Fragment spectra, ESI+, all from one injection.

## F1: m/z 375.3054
375.3049: 999 <C28H39+ (precursor)>
69.0703: 454 <C5H9+>
249.1640: 318 <C19H21+>
250.1718: 195 <C19H22+•>
251.1795: 163 <C19H23+>
83.0857: 117 <C6H11+>
223.1485: 106 <C17H19+>
157.1013: 106
235.1483: 103 <C18H19+>
209.1324: 102 <C16H17+>
57.0704: 73 <C4H9+>
195.1169: 62 <C15H15+>
95.0856: 52 <C7H11+>
211.1481: 49 <C16H19+>
197.1324: 45 <C15H17+>
109.1012: 45 <C8H13+>
55.0548: 40 <C4H7+>
221.1327: 38 <C17H17+>
Assignment: The ion is C28H39+. Observed at 7.4 min.

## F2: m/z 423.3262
95.0856: 999 <C7H11+>
109.1013: 930 <C8H13+>
121.1013: 694
107.0856: 672 <C8H11+>
135.1168: 587
81.0701: 577 <C6H9+>
189.1638: 530 <C14H21+>
69.0703: 521 <C5H9+>
161.1326: 514
159.1170: 496
119.0856: 491 <C9H11+>
147.1170: 456
133.1014: 449
191.1795: 426 <C14H23+>
201.1639: 425 <C15H21+>
123.1169: 412
149.1326: 407
173.1327: 370
Assignment: The ion is C29H43O2+. Likely class: Prenol lipids. Observed at 7.4 min.

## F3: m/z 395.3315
395.3310: 999 <C28H43O+ (precursor)>
81.0701: 971 <C6H9+>
95.0856: 912 <C7H11+>
69.0703: 895 <C5H9+>
377.3211: 859 <C28H41+ loss of H2O>
159.1170: 820
109.1013: 701 <C8H13+>
199.1480: 671 <C15H19+>
83.0857: 645 <C6H11+>
211.1481: 620 <C16H19+>
145.1015: 606
213.1640: 574 <C16H21+>
147.1169: 572
133.1013: 562
107.0856: 543 <C8H11+>
185.1324: 526 <C14H17+>
97.1012: 518 <C7H13+>
123.1169: 500
Assignment: The ion is C28H43O+. Observed at 7.3 min.
Chance of each structure: ergosta-5,7,22,24(28)-tetraen-3beta-ol, C=C(C=CC(C)C1CCC2C3=CC=C4CC(O)CCC4(C)C3CCC21C)C(C)C as [M+H]+ 0.04; C=C(C)C(C)(O)C=CC(C)C1CCC2C(=CC=C3CC(O)CCC3C)CCCC21C as [M+H-H2O]+ 0.04; C=C1CCC(O)CC1=CC=C1CCCC2(C)C1CCC2C(C)CC=C(C)C(C)(C)O as [M+H-H2O]+ 0.04; other 0.88

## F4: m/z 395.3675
395.3680: 999 <C29H47+ (precursor)>
145.1012: 620
159.1170: 555
81.0701: 513 <C6H9+>
133.1013: 393
147.1169: 379
95.0856: 341 <C7H11+>
69.0703: 315 <C5H9+>
109.1013: 261 <C8H13+>
57.0704: 220 <C4H9+>
107.0856: 213 <C8H11+>
173.1326: 208
71.0859: 202 <C5H11+>
83.0858: 192 <C6H11+>
105.0700: 189 <C8H9+>
97.1013: 170 <C7H13+>
161.1326: 167
131.0855: 159
Assignment: The ion is C29H47+. Likely class: Steroids and steroid derivatives. Observed at 7.6 min.

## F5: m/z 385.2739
385.2740: 999 <C25H37O3+ (precursor)>
367.2633: 967 <C25H35O2+ loss of H2O>
95.0856: 598 <C7H11+>
339.2685: 497 <C24H35O+ loss of CH2O2>
147.1169: 436
107.0856: 422 <C8H11+>
121.1012: 415
321.2580: 380 <C24H33+ loss of CH2O2 + H2O>
159.1170: 355
81.0701: 345 <C6H9+>
109.1013: 345 <C8H13+>
145.1012: 315
119.0856: 301 <C9H11+>
133.1013: 296
173.1327: 279
281.2266: 278 <C21H29+>
135.1168: 259
93.0700: 247 <C7H9+>
Assignment: The ion is C25H37O3+. Observed at 7.3 min.

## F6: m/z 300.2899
62.0605: 999 <C2H8NO+>
300.2879: 114 <C18H38NO2+ (precursor)>
283.2638: 112 <C18H35O2+ loss of NH3>
95.0855: 94 <C7H11+>
81.0700: 82 <C6H9+>
109.1014: 74 <C8H13+>
57.0704: 65 <C4H9+>
71.0858: 62 <C5H11+>
282.2789: 54 <C18H36NO+ loss of H2O>
107.0858: 45 <C8H11+>
282.2280: 41
Assignment: Level 3: NAE 16:0 | C18H37NO2 | [M+H]+. Observed at 7.3 min.

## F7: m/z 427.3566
95.0856: 999 <C7H11+>
69.0703: 886 <C5H9+>
81.0701: 813 <C6H9+>
109.1013: 714 <C8H13+>
107.0856: 651 <C8H11+>
83.0858: 561 <C6H11+>
121.1013: 502
135.1168: 418
57.0704: 401 <C4H9+>
133.1013: 392
123.1170: 370
161.1326: 346
145.1012: 345
93.0700: 344 <C7H9+>
147.1169: 341
159.1172: 334
119.0856: 327 <C9H11+>
409.3557: 320
Assignment: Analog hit: Protopanaxadiol | CC(C)=CCCC(C)(O)C1CCC2(C)C1C(O)CC1C3(C)CCC(O)C(C)(C)C3CCC12C | [M+H-H2O]+ | delta -16.0313 | -CH4. That gives C29H47O2+. The formula is firmer than the structure. Observed at 7.4 min.

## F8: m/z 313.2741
95.0856: 999 <C7H11+>
69.0703: 969 <C5H9+>
83.0858: 953 <C6H11+>
97.1013: 859 <C7H13+>
81.0701: 831 <C6H9+>
109.1013: 753 <C8H13+>
107.0856: 706 <C8H11+>
135.1170: 560
121.1013: 541
93.0701: 443 <C7H9+>
263.2373: 433 <C18H31O+ loss of CH6O2>
149.1327: 427
161.1328: 415
111.1169: 409 <C8H15+>
147.1170: 407
123.1171: 406
163.1483: 351 <C12H19+>
55.0548: 340 <C4H7+>
Assignment: The ion is C19H37O3+. Observed at 7.5 min.

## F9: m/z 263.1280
263.1278: 999 <C15H19O4+ (precursor)>
95.0856: 660 <C7H11+>
81.0701: 643 <C6H9+>
109.1013: 436 <C8H13+>
245.2266: 379
67.0547: 314 <C5H7+>
121.1013: 244
235.1330: 219 <C14H19O3+ loss of CO>
135.1169: 215
93.0700: 197 <C7H9+>
149.1326: 182
123.1168: 179
133.1013: 178
107.0857: 164 <C8H11+>
161.1327: 156
175.0754: 153 <C11H11O2+ loss of C4H8O2>
147.1169: 151
69.0702: 132 <C5H9+>
Assignment: The ion is C15H19O4+. Observed at 7.5 min.

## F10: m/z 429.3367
429.3362: 999 <C28H45O3+ (precursor)>
95.0856: 267 <C7H11+>
109.1013: 208 <C8H13+>
69.0703: 195 <C5H9+>
81.0702: 191 <C6H9+>
107.0857: 181 <C8H11+>
121.1013: 160
83.0858: 153 <C6H11+>
411.3226: 151
133.1012: 138
393.3120: 131
119.0856: 126 <C9H11+>
159.1173: 125
147.1167: 112
145.1013: 111
93.0699: 109 <C7H9+>
135.1170: 108
97.1014: 93 <C7H13+>
Assignment: The ion is C28H45O3+. Observed at 7.4 min.
Chance of each structure for C28H44O3 [M+H]+: Ergosterol peroxide, CC(C)C(C)C=CC(C)C1CCC2C1(C)CCC1C23C=CC2(CC(O)CCC12C)OO3 0.32; other 0.68

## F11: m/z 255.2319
69.0703: 999 <C5H9+>
83.0857: 951 <C6H11+>
81.0701: 767 <C6H9+>
219.2111: 765 <C16H27+ loss of 2 H2O>
57.0704: 761 <C4H9+>
135.1170: 754
95.0857: 750 <C7H11+>
97.1013: 694 <C7H13+>
71.0859: 617 <C5H11+>
121.1013: 558
107.0857: 536 <C8H11+>
109.1012: 503 <C8H13+>
149.1325: 469
55.0548: 436 <C4H7+>
93.0700: 431 <C7H9+>
85.1014: 353 <C6H13+>
163.1485: 332
67.0547: 327 <C5H7+>
Assignment: The ion is C16H31O2+. Likely class: Fatty Acyls. Observed at 7.3 min.

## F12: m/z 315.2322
69.0703: 999 <C5H9+>
149.1327: 739
95.0856: 496 <C7H11+>
315.2322: 484 <C21H31O2+ (precursor)>
107.0856: 467 <C8H11+>
93.0700: 395 <C7H9+>
297.2571: 370
81.0701: 310 <C6H9+>
83.0857: 309 <C6H11+>
109.1013: 291 <C8H13+>
121.1013: 291
57.0704: 225 <C4H9+>
135.1169: 221
145.1012: 206
147.1169: 205
119.0856: 189 <C9H11+>
123.1167: 172
133.1012: 157
Assignment: The ion is C21H31O2+. Observed at 7.5 min.

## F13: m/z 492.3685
135.0442: 999 <C8H7O2+>
95.0856: 669 <C7H11+>
457.3308: 552 <C29H45O4+ loss of H2O + NH3>
81.0702: 541 <C6H9+>
153.0547: 514 <C8H9O3+>
275.2734: 507 <C20H35+>
429.3379: 506 <C28H45O3+ loss of CH5NO2>
135.1168: 494
109.1012: 485 <C8H13+>
137.0598: 438 <C8H9O2+>
71.0860: 386 <C5H11+>
121.1014: 370
69.0703: 360 <C5H9+>
411.3275: 336 <C28H43O2+ loss of CH7NO3>
57.0705: 327 <C4H9+>
109.0650: 306 <C7H9O+>
83.0857: 294 <C6H11+>
107.0857: 293 <C8H11+>
Assignment: C29H50NO5+; most likely C29H46O5 as [M+NH4]+. No structure assigned. Observed at 7.6 min.

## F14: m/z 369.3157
369.3168: 999 <C26H41O+ (precursor)>
95.0856: 557 <C7H11+>
107.0856: 470 <C8H11+>
149.1327: 449
135.1169: 442
121.1012: 399
109.1013: 395 <C8H13+>
147.1169: 380
81.0701: 363 <C6H9+>
161.1326: 358
191.1796: 326 <C14H23+>
119.0857: 307 <C9H11+>
163.1483: 295 <C12H19+>
189.1639: 253 <C14H21+>
93.0700: 252 <C7H9+>
133.1012: 243
351.3046: 235 <C26H39+ loss of H2O>
123.1169: 212
Assignment: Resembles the [M+H-H2O]+ spectrum of 24(S)-hydroxycholesterol (CC(C)C(O)CCC(C)C1CCC2C3CC=C4CC(O)CCC4(C)C3CCC12C, m/z 385.3465); the precursor differs by -CH4. Ion formula C26H41O+. Observed at 7.5 min.

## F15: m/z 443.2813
95.0856: 999 <C7H11+>
81.0701: 911 <C6H9+>
109.1012: 865 <C8H13+>
69.0703: 680 <C5H9+>
121.1012: 675
107.0855: 644 <C8H11+>
135.1168: 638
57.0704: 632 <C4H9+>
133.1012: 582
83.0857: 577 <C6H11+>
83.0493: 539 <C5H7O+>
71.0495: 531 <C4H7O+>
189.1275: 523 <C13H17O+>
425.3419: 501
119.0856: 498 <C9H11+>
147.1169: 488
93.0700: 477 <C7H9+>
145.1012: 458
Assignment: Tentative composition C27H39O5+. Observed at 7.3 min.

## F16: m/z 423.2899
423.2898: 999 <C28H39O3+ (precursor)>
268.1823: 840 <C19H24O+•>
109.1013: 517 <C8H13+>
95.0856: 253 <C7H11+>
135.1168: 221
107.0856: 219 <C8H11+>
99.0805: 212 <C6H11O+>
81.0701: 193 <C6H9+>
269.1902: 184 <C19H25O+>
121.1012: 173
211.1481: 168 <C16H19+>
69.0702: 148 <C5H9+>
133.1012: 136
161.1325: 128
155.1066: 128 <C9H15O2+>
159.1169: 125
147.1169: 123
119.0857: 123 <C9H11+>
Assignment: The ion is C28H39O3+. Likely class: Steroids and steroid derivatives. Observed at 7.3 min.

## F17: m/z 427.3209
69.0703: 999 <C5H9+>
95.0856: 758 <C7H11+>
83.0857: 587 <C6H11+>
109.1013: 561 <C8H13+>
81.0701: 520 <C6H9+>
107.0856: 507 <C8H11+>
121.1013: 441
119.0857: 350 <C9H11+>
135.1169: 337
145.1012: 318
93.0699: 308 <C7H9+>
57.0704: 302 <C4H9+>
123.1168: 298
147.1171: 278
133.1014: 261
409.3024: 261
159.1171: 254
391.2986: 246 <C28H39O+ loss of 2 H2O>
Assignment: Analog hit: Ergosterol peroxide | CC(C)C(C)C=CC(C)C1CCC2C1(C)CCC1C23C=CC2(CC(O)CCC12C)OO3 | [M+H]+ | delta -2.0157 | -H2. So [M+H]+ of C28H42O3. Most simply two fewer hydrogens (one more ring or double bond), position undetermined. The formula is firmer than the structure. Observed at 7.5 min.

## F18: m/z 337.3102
139.1118: 999 <C9H15O+>
95.0856: 666 <C7H11+>
81.0702: 539 <C6H9+>
109.1012: 415 <C8H13+>
121.1012: 355
83.0856: 310 <C6H11+>
67.0546: 302 <C5H7+>
69.0702: 248 <C5H9+>
107.0857: 230 <C8H11+>
119.0855: 226 <C9H11+>
147.1169: 225
83.0492: 222 <C5H7O+>
93.0700: 216 <C7H9+>
57.0704: 206 <C4H9+>
225.2215: 205 <C15H29O+>
97.1014: 201 <C7H13+>
133.1010: 186
135.1169: 171
Assignment: The ion is C22H41O2+. Observed at 7.6 min.

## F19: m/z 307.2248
307.2246: 999 <C17H32NaO3+ (precursor)>
95.0856: 130 <C7H11+>
81.0701: 124 <C6H9+>
67.0547: 90 <C5H7+>
109.1014: 78 <C8H13+>
93.0699: 61 <C7H9+>
69.0703: 57 <C5H9+>
121.1012: 54
135.1168: 49
107.0855: 48 <C8H11+>
123.1171: 46
83.0857: 40 <C6H11+>
71.0857: 29 <C5H11+>
147.1169: 28
95.0490: 28 <C6H7O+>
79.0544: 28 <C6H7+>
57.0704: 27 <C4H9+>
149.1324: 27
Assignment: The ion is C17H32NaO3+. Another ion of the same compound would help confirm this. Observed at 7.5 min.

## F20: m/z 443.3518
443.3548: 999 <C29H47O3+ (precursor)>
95.0856: 465 <C7H11+>
81.0701: 410 <C6H9+>
69.0703: 402 <C5H9+>
109.1012: 372 <C8H13+>
107.0856: 325 <C8H11+>
121.1012: 298
135.1169: 282
83.0857: 260 <C6H11+>
425.3447: 246
123.1168: 244
97.0649: 240 <C6H9O+>
133.1013: 236
93.0700: 215 <C7H9+>
119.0857: 215 <C9H11+>
147.1169: 203
161.1325: 195
149.1324: 180
Assignment: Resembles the [M+H-H2O]+ spectrum of cholestan-6-oxo-3,5-diol (LMST01010126) (CC(C)CCCC(C)C1CCC2C3CC(=O)C4(O)CC(O)CCC4(C)C3CCC12C, m/z 401.3414); the precursor differs by +C2H2O. That gives C29H47O3+. The link is tentative. Observed at 7.3 min.

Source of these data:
Source given for the study: environmental samples
Instrument: Q Exactive
Method: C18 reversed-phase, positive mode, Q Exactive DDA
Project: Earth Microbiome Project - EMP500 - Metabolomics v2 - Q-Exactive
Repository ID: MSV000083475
